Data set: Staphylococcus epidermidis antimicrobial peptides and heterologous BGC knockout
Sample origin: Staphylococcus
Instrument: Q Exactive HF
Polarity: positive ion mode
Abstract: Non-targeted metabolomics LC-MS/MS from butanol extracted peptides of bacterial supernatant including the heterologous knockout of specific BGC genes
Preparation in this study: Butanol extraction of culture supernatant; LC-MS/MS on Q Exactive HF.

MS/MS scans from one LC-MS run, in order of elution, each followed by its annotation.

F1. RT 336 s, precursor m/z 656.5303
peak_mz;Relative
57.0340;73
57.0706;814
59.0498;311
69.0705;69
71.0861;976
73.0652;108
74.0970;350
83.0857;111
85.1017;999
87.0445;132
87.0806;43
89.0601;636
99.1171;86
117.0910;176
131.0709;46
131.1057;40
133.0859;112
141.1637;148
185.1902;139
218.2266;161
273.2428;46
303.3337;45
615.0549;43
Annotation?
Peaks explained: 85.1017 C6H13+, 71.0861 C5H11+, 57.0706 C4H9+. Ion formula C34H74NO10+; adduct and structure open.

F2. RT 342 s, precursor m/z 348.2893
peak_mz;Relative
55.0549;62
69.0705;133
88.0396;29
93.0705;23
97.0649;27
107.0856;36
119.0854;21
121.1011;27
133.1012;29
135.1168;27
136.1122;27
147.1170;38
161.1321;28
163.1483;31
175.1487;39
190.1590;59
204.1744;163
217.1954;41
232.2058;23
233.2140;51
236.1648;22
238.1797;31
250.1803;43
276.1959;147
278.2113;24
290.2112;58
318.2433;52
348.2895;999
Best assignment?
Ion formula C22H38NO2+; adduct and structure open.

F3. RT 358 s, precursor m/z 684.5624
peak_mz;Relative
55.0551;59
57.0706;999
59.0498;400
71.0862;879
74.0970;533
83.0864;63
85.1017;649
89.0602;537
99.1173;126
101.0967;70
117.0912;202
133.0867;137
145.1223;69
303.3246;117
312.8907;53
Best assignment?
Main product ions: 85.1017 C6H13+, 71.0862 C5H11+, 57.0706 C4H9+. Ion formula C36H78NO10+; adduct and structure open.

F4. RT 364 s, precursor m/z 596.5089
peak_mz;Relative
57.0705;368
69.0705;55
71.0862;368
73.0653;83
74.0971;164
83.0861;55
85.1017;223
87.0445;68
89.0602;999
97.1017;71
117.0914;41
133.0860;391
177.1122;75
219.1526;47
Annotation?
Peaks explained: 85.1017 C6H13+, 71.0862 C5H11+, 57.0705 C4H9+. Likely formula C32H66O8 ([M+NH4]+, ion C32H70NO8+).
Ranked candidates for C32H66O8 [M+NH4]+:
  0.51 CCCCCCCCCCCCCCCCCCOCCOCCOCCOCCOCCOCCOCCO
  0.49 none of these

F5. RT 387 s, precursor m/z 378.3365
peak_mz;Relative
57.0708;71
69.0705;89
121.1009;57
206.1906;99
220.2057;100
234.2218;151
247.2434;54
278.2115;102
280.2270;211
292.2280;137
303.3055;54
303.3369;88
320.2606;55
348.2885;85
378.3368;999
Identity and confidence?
Main product ions: 292.2280 C18H30NO2+, 280.2270 C17H30NO2+, 278.2115 C17H28NO2+, 234.2218 C16H28N+, 220.2057 C15H26N+, 206.1906 C14H24N+. Ion formula C24H44NO2+; adduct and structure open.

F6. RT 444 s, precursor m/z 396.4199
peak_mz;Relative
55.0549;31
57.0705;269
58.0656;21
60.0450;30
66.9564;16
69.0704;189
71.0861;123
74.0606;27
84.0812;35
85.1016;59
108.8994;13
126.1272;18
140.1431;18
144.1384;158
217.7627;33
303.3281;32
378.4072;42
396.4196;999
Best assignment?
Main product ions: 144.1384 C8H18NO+, 69.0704 C5H9+, 57.0705 C4H9+. Ion formula C26H54NO+; adduct and structure open.

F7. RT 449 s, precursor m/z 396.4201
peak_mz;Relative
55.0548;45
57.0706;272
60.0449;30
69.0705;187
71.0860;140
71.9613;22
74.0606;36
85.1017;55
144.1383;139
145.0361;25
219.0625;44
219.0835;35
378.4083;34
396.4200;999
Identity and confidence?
Fragment formulas: 144.1383 C8H18NO+, 85.1017 C6H13+, 71.0860 C5H11+, 69.0705 C5H9+, 57.0706 C4H9+, 55.0548 C4H7+. Ion formula C26H54NO+; adduct and structure open.
